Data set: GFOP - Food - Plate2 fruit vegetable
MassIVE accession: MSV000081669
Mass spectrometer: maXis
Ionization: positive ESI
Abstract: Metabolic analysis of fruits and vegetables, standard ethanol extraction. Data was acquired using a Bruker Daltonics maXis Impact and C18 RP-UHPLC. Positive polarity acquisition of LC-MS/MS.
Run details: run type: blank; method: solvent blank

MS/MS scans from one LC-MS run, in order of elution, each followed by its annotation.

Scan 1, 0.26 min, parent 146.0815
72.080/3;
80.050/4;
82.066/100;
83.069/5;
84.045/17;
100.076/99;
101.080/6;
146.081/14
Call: C6H12NO3+; most likely C6H11NO3 as [M+H]+. No structure assigned. Confidence 0.99.
Assigned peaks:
- 146.081: C6H12NO3+ (precursor)
- 100.076: C5H10NO+
- 84.045: C4H6NO+
- 82.066: C5H8N+
Chance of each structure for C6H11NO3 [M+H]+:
- 0.30 CN1CC(O)CC1C(=O)O
- 0.09 O=C(O)C1CCC(O)CN1
- 0.61 something else

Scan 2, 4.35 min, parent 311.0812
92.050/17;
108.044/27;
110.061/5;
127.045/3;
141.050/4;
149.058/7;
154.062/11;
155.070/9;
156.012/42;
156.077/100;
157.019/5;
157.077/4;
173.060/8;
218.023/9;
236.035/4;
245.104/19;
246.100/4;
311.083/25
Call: Neutral formula C12H14N4O4S ([M+H]+); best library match Sulfadimethoxine, SMILES COc1cc(NS(=O)(=O)c2ccc(N)cc2)nc(OC)n1. Could also be Sulfadoxine (COc1ncnc(NS(=O)(=O)c2ccc(N)cc2)c1OC).
Assigned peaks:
- 311.083: C12H15N4O4S+ (precursor)
- 245.104: C12H13N4O2+
- 218.023: C6H8N3O4S+
- 156.077: C6H10N3O2+
- 156.012: C6H6NO2S+
- 155.070: C8H11O3+
- 154.062: C8H10O3+•
- 110.061: C6H8NO+
- 108.044: C6H6NO+
- 92.050: C6H6N+

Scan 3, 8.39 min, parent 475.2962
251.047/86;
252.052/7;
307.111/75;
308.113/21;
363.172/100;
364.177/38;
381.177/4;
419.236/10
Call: C28H44O4P+; most likely C28H43O4P as [M+H]+. No structure assigned. Likely class: Organic phosphoric acids and derivatives. Confidence 0.90.
Assigned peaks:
- 419.236: C24H36O4P+
- 363.172: C20H28O4P+
- 307.111: C16H20O4P+
- 251.047: C12H12O4P+
Chance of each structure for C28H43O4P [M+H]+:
- 0.30 bis(2,4-ditert-butylphenyl) hydrogen phosphate, CC(C)(C)c1ccc(OP(=O)(O)Oc2ccc(C(C)(C)C)cc2C(C)(C)C)c(C(C)(C)C)c1
- 0.07 bis(2,6-ditert-butylphenyl) hydrogen phosphate, CC(C)(C)c1cccc(C(C)(C)C)c1OP(=O)(O)Oc1c(C(C)(C)C)cccc1C(C)(C)C
- 0.04 CC(C)(C)CC(C)(C)c1ccc(OP(=O)(O)Oc2ccc(C(C)(C)CC(C)(C)C)cc2)cc1
- 0.03 bis(3,5-ditert-butylphenyl) hydrogen phosphate, CC(C)(C)c1cc(OP(=O)(O)Oc2cc(C(C)(C)C)cc(C(C)(C)C)c2)cc(C(C)(C)C)c1
- 0.56 something else

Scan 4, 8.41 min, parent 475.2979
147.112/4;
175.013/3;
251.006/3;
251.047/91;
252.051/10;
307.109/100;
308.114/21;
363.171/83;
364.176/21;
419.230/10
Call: C28H44O4P+; most likely C28H43O4P as [M+H]+. No structure assigned. Confidence 0.90.
Assigned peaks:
- 363.171: C20H28O4P+
- 307.109: C16H20O4P+
- 251.047: C12H12O4P+
Chance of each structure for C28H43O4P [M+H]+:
- 0.30 bis(2,4-ditert-butylphenyl) hydrogen phosphate, CC(C)(C)c1ccc(OP(=O)(O)Oc2ccc(C(C)(C)C)cc2C(C)(C)C)c(C(C)(C)C)c1
- 0.07 bis(2,6-ditert-butylphenyl) hydrogen phosphate, CC(C)(C)c1cccc(C(C)(C)C)c1OP(=O)(O)Oc1c(C(C)(C)C)cccc1C(C)(C)C
- 0.04 CC(C)(C)CC(C)(C)c1ccc(OP(=O)(O)Oc2ccc(C(C)(C)CC(C)(C)C)cc2)cc1
- 0.03 bis(3,5-ditert-butylphenyl) hydrogen phosphate, CC(C)(C)c1cc(OP(=O)(O)Oc2cc(C(C)(C)C)cc(C(C)(C)C)c2)cc(C(C)(C)C)c1
- 0.56 something else

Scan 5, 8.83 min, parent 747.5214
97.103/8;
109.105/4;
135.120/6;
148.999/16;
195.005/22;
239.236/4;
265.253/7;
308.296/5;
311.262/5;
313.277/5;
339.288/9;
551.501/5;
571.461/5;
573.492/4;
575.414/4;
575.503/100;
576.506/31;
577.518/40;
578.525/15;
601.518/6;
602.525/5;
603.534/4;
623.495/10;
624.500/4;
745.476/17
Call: C40H76O10P+; most likely C40H75O10P as [M+H]+. No structure assigned. Likely class: Glycerophospholipids. Confidence 0.95.
Assigned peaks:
- 601.518: C39H69O4+
- 577.518: C37H69O4+
- 575.503: C37H67O4+
- 551.501: C35H67O4+
- 339.288: C21H39O3+
- 265.253: C18H33O+
- 239.236: C16H31O+
- 195.005: C5H8O6P+
- 148.999: C4H6O4P+

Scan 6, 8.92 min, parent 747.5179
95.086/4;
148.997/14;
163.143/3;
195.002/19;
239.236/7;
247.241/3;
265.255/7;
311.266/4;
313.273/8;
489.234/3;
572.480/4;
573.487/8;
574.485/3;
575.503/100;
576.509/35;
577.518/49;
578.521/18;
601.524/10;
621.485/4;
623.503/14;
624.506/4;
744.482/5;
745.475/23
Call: C40H76O10P+; most likely C40H75O10P as [M+H]+. No structure assigned. Likely class: Glycerophospholipids. Confidence 0.95.
Assigned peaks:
- 623.503: C34H72O7P+
- 577.518: C37H69O4+
- 576.509: C37H68O4+•
- 575.503: C37H67O4+
- 573.487: C37H65O4+
- 313.273: C19H37O3+
- 239.236: C16H31O+
- 95.086: C7H11+

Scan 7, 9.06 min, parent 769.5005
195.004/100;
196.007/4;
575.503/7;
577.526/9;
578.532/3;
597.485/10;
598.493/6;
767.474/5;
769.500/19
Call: Ion formula probably C40H75NaO10P+.

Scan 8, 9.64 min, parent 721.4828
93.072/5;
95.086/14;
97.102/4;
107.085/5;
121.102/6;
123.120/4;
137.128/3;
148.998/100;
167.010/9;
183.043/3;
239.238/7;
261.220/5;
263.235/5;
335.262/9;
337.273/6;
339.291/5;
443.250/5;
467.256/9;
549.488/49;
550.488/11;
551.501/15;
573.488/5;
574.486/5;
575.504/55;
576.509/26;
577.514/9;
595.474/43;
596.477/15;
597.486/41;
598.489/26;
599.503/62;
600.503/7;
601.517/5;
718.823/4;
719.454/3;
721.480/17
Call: [M+Na]+ of C39H71O8P: CCC=CCC=CCC=CCCCCCCCC(=O)OC(COC(=O)CCCCCCCCCCCCCCC)COP(=O)(O)OCC, or an isomer much like it. Likely class: Glycerophospholipids. Confidence 0.91.
Assigned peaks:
- 721.480: C39H71NaO8P+ (precursor)
- 601.517: C37H70NaO4+
- 599.503: C37H68NaO4+
- 597.486: C37H66NaO4+
- 339.291: C21H39O3+
- 263.235: C16H32NaO+
- 239.238: C16H31O+
- 148.998: C2H7NaO4P+
- 121.102: C9H13+
- 107.085: C8H11+
- 97.102: C7H13+
- 95.086: C7H11+
Chance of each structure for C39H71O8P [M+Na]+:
- 0.27 CCC=CCC=CCC=CCCCCCCCC(=O)OC(COC(=O)CCCCCCCCCCCCCCC)COP(=O)(O)OCC
- 0.04 CCCC=CCC=CCCCCCCCC(=O)OC(COC(=O)CCCCCCCC=CCCCCCCCC)COP(=O)(O)OCC
- 0.03 CCC=CCC=CCC=CCCCCCCCCCC(=O)OC(COC(=O)CCCCCCCCCCCCC)COP(=O)(O)OCC
- 0.66 something else

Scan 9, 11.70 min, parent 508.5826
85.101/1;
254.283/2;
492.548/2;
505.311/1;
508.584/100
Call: Ion formula C35H74N+; adduct and structure open. Confidence 0.92.
Assigned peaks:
- 508.584: C35H74N+ (precursor)
- 492.548: C34H70N+
- 254.283: C17H36N+
- 85.101: C6H13+

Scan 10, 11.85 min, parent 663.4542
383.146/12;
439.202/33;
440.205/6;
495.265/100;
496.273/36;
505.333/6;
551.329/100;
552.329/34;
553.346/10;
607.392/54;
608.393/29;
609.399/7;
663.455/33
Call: C42H63O4P, seen as [M+H]+. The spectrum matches Tris(2,4-di-tert-butylphenyl)phosphate, c1cc(C(C)(C)C)cc(C(C)(C)C)c1OP(=O)(Oc1ccc(C(C)(C)C)cc1C(C)(C)C)Oc1ccc(C(C)(C)C)cc1C(C)(C)C (MSI level 2). Stereochemistry is not determined.
Assigned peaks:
- 663.455: C42H64O4P+ (precursor)
- 607.392: C38H56O4P+
- 551.329: C34H48O4P+
- 496.273: C30H41O4P+•
- 495.265: C30H40O4P+
- 439.202: C26H32O4P+

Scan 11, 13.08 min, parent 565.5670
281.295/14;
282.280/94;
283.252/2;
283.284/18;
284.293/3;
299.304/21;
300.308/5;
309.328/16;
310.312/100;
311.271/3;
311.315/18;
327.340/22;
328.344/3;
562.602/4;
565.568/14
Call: C36H73N2O2+; most likely C36H72N2O2 as [M+H]+. No structure assigned. Likely class: Fatty Acyls. Confidence 0.99.
Assigned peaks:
- 565.568: C36H73N2O2+ (precursor)
- 310.312: C20H40NO+
- 309.328: C20H41N2+
- 299.304: C18H39N2O+
- 282.280: C18H36NO+
- 281.295: C18H37N2+
Chance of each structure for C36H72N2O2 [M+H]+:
- 0.61 N-[2-(hexadecanoylamino)ethyl]octadecanamide, CCCCCCCCCCCCCCCCCC(=O)NCCNC(=O)CCCCCCCCCCCCCCC
- 0.39 something else
